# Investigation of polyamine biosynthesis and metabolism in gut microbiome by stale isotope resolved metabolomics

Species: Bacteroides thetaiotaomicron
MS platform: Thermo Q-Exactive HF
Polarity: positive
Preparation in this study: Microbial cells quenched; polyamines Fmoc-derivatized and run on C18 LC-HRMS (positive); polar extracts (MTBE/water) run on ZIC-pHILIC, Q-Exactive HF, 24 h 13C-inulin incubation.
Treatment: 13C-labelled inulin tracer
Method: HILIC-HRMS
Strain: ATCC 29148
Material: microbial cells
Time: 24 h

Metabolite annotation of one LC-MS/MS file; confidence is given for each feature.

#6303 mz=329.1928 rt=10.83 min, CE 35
(60.0564,9)
(70.0658,63) C4H8N+
(95.0608,8) C5H7N2+
(112.0872,33) C5H10N3+
(114.1028,8) C5H12N3+
(115.0868,27) C5H11N2O+
(116.0708,49) C5H10NO2+
(127.0866,14) C6H11N2O+
(130.0976,8) C5H12N3O+
(155.0450,71) C6H7N2O3+
(158.0924,100) C6H12N3O2+
(172.0716,14) C6H10N3O3+
(175.1189,78) C6H15N4O2+
(269.1245,11) C11H17N4O4+ (C2H8N2 lost)
(270.1083,8)
(312.1301,17)
(312.1656,8)
(329.1907,50) C13H25N6O4+ precursor
C13H25N6O4+; most likely C13H24N6O4 as [M+H]+. No structure assigned. Estimated probability 0.99.

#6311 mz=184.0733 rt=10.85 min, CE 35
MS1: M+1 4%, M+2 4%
(60.0815,6) C3H10N+
(70.0659,2) C4H8N+
(86.0969,36) C5H12N+ (H3PO4 lost)
(89.0423,1)
(95.0609,1)
(104.1072,1)
(110.0715,3)
(124.9999,29) C2H6O4P+ (C3H9N lost)
(184.0733,100) C5H15NO4P+ precursor
Ion formula C5H15NO4P+; adduct and structure open. Estimated probability 1.00.

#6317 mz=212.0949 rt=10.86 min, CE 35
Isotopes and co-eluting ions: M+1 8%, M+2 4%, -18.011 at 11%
(53.0240,1)
(72.0814,3) C4H10N+
(90.0918,6) C4H12NO+
(123.0112,6) C3H7O3S+ (C4H11NO lost)
(168.0689,4) C5H14NO3S+ (C2H4O lost)
(196.0241,1)
(212.0950,100) C7H18NO4S+ precursor
Ion formula C7H18NO4S+; adduct and structure open. Class: Organic sulfonic acids and derivatives. Estimated probability 1.00.

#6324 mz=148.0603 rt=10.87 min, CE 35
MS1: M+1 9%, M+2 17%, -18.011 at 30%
(58.0849,6)
(68.0941,6)
(81.0465,6)
(84.0450,100) C4H6NO+ (CH2O2 + H2O lost)
(100.9983,5)
(102.0554,36) C4H8NO2+ (CH2O2 lost)
(121.0285,17)
(130.0501,37) C5H8NO3+ (H2O lost)
(130.0861,8)
(136.8728,6)
(148.0603,6) C5H10NO4+ precursor
Ion formula C5H10NO4+; adduct and structure open. Class: Carboxylic acids and derivatives. May be an in-source fragment. Estimated probability 1.00.

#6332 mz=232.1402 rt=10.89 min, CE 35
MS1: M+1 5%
(60.0564,12)
(70.0658,30) C4H8N+
(100.0509,15) C3H6N3O+
(115.0869,7) C5H11N2O+
(116.0709,17) C5H10NO2+
(130.0502,10) C5H8NO3+
(148.0602,9)
(158.0925,27) C6H12N3O2+ (C2H6N2O lost)
(170.0812,8)
(172.1081,10) C7H14N3O2+ (CH4N2O lost)
(173.0922,23) C7H13N2O3+ (CH5N3 lost)
(175.1189,23) C6H15N4O2+ (C2H3NO lost)
(186.0213,9)
(198.0761,10)
(198.0871,6)
(215.1137,21) C8H15N4O3+ (NH3 lost)
(216.0865,25)
(232.1405,100) C8H18N5O3+ precursor
C8H18N5O3+; most likely C8H17N5O3 as [M+H]+. No structure assigned. Class: Carboxylic acids and derivatives. Estimated probability 0.98.
Chance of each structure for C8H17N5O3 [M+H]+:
35% Gly-Arg, N=C(N)NCCCC(NC(=O)CN)C(=O)O
6% Arginylglycine, N=C(N)NCCCC(N)C(=O)NCC(=O)O
59% not listed

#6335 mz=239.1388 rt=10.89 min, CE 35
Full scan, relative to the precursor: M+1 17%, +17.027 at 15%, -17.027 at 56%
(56.0502,8) C3H6N+
(70.0658,4) C4H8N+
(84.0813,8) C5H10N+
(129.1022,6) C6H13N2O+
(148.1118,8) C10H14N+ (C2H5NO3 lost)
(158.0927,3)
(164.1069,4)
(165.1387,16) C10H17N2+ (C2H2O3 lost)
(166.1226,5) C10H16NO+ (C2H3NO2 lost)
(175.1185,3)
(176.1070,10) C11H14NO+ (CH5NO2 lost)
(176.9612,6)
(193.1336,100) C11H17N2O+ (CH2O2 lost)
(194.1175,5) C11H16NO2+ (CH3NO lost)
(203.9415,7)
(212.1283,16) C11H18NO3+ (HCN lost)
(221.1283,16) C12H17N2O2+ (H2O lost)
(239.1389,57) C12H19N2O3+ precursor
Ion formula C12H19N2O3+; adduct and structure open. Class: Carboxylic acids and derivatives. Estimated probability 0.98.
Chance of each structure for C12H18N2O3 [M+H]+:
4% O=C(O)C1C2CNCC(C2)C2CCCC(=O)N21
4% 2-amino-6-(2-formyl-5-methylpyrrol-1-yl)hexanoic acid, Cc1ccc(C=O)n1CCCCC(N)C(=O)O (in silico)
3% O=C(O)C1CC2(CN1)CC1(CCCC1)NC2=O
89% not listed

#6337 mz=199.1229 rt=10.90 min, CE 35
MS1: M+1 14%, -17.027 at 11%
(70.0658,3)
(74.0971,10)
(84.0814,3)
(100.0761,5)
(105.0703,100) C8H9+ (C5H6N2 lost)
(106.0738,4)
(110.0716,8)
(136.0621,5)
(157.1323,3)
(176.9616,6)
(199.1231,35) C13H15N2+ precursor
Ion formula C13H15N2+; adduct and structure open. Estimated probability 0.96.
Chance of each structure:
41% 1-[(3-methylphenyl)methyl]pyridin-1-ium-2-amine, Cc1cccc(C[n+]2ccccc2N)c1 as [M]+
3% Cc1ccccc1C[n+]1ccccc1N as [M]+ (in silico)
3% 1-[(3-methylphenyl)methyl]pyridin-4-imine, Cc1cccc(Cn2ccc(=N)cc2)c1 as [M+H]+
53% not listed

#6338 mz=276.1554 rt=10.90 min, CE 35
(70.0657,8) C4H8N+
(84.0449,13) C4H6NO+
(84.0813,81) C5H10N+
(126.0551,18) C6H8NO2+
(129.1024,49) C6H13N2O+
(130.0500,6) C5H8NO3+
(130.0864,19) C6H12NO2+
(138.0550,100) C7H8NO2+
(144.0656,26) C6H10NO3+
(147.0764,7) C5H11N2O3+
(147.1128,15) C6H15N2O2+
(168.0657,13) C8H10NO3+
(175.1189,9)
(234.1854,13)
(240.1344,8) C11H18N3O3+ (2 H2O lost)
(258.1449,29) C11H20N3O4+ (H2O lost)
(259.1285,6)
(276.1546,8) C11H22N3O5+ precursor
C11H22N3O5+; most likely C11H21N3O5 as [M+H]+. No structure assigned. Class: Carboxylic acids and derivatives. Estimated probability 0.99.
Chance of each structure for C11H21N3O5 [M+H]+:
4% H-Glu-Lys-OH, NCCCCC(NC(=O)C(N)CCC(=O)O)C(=O)O
4% lysylglutamic acid, NCCCCC(N)C(=O)NC(CCC(=O)O)C(=O)O
3% gamma-Glutamyllysine, NCCCCC(NC(=O)CCC(N)C(=O)O)C(=O)O
89% not listed

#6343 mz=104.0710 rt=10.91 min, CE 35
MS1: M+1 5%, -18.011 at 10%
(57.0343,4) C3H5O+ (CH5NO lost)
(58.0659,4)
(68.0502,5) C4H6N+ (2 H2O lost)
(69.0342,24) C4H5O+ (H2O + NH3 lost)
(75.1004,5)
(86.0605,30) C4H8NO+ (H2O lost)
(87.0446,100) C4H7O2+ (NH3 lost)
(104.0710,16) C4H10NO2+ precursor
C4H10NO2+; most likely C4H9NO2 as [M+H]+. No structure assigned. Estimated probability 0.95.
Chance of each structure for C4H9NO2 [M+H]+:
41% gamma-Aminobutyric acid, NCCCC(=O)O
59% not listed

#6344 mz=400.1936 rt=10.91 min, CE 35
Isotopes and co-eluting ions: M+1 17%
(70.0658,36) C4H8N+
(84.0450,10) C4H6NO+
(84.0813,13) C5H10N+
(112.0872,9) C5H10N3+
(125.0713,8) C6H9N2O+
(129.1023,16) C6H13N2O+
(147.0763,12) C5H11N2O3+
(153.0659,20) C7H9N2O2+
(193.1337,14) C11H17N2O+
(195.0764,52) C9H11N2O3+
(209.0919,9) C10H13N2O3+
(237.0979,14)
(252.0974,9) C9H12N6O3+•
(286.1512,23) C11H20N5O4+
(294.1196,8) C12H16N5O4+
(329.1572,16) C12H21N6O5+ (C3H5NO lost)
(383.1667,27)
(400.1936,100) C15H26N7O6+ precursor
Ion formula C15H26N7O6+; adduct and structure open. This ion alone may not settle the call. Estimated probability 0.96.

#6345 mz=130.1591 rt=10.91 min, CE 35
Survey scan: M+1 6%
(57.0706,5) C4H9+ (C4H11N lost)
(60.0451,8)
(70.0657,3)
(71.0610,2)
(74.0970,6) C4H12N+ (C4H8 lost)
(83.0610,2)
(84.0449,27)
(84.0813,15)
(88.0761,3)
(88.1126,49) C5H14N+ (C3H6 lost)
(94.0668,2)
(101.0713,3)
(112.9933,2)
(130.1591,100) C8H20N+ precursor
Ion formula C8H20N+; adduct and structure open. Class: Organonitrogen compounds. Estimated probability 0.97.

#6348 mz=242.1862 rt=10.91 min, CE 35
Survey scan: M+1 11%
(84.0813,14) C5H10N+
(85.0402,4) C3H5N2O+
(86.0969,7) C5H12N+
(112.0760,5) C6H10NO+
(113.0348,4) C4H5N2O2+
(113.1076,7) C6H13N2+
(129.1023,5) C6H13N2O+
(141.1022,17) C7H13N2O+
(152.1436,5) C10H18N+ (C2H6N2O2 lost)
(169.0972,8) C8H13N2O2+ (C4H11N lost)
(197.1647,23) C11H21N2O+ (CH3NO lost)
(225.1596,100) C12H21N2O2+ (NH3 lost)
(226.1635,5)
(242.1861,51) C12H24N3O2+ precursor
C12H24N3O2+; most likely C12H23N3O2 as [M+H]+. No structure assigned. Estimated probability 0.74.
Chance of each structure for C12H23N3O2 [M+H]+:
40% 3-(4-aminobutyl)-6-(2-methylpropyl)piperazine-2,5-dione, CC(C)CC1NC(=O)C(CCCCN)NC1=O
10% 3-(4-aminobutyl)-6-[(2S)-butan-2-yl]piperazine-2,5-dione, CCC(C)C1NC(=O)C(CCCCN)NC1=O (in silico)
50% not listed
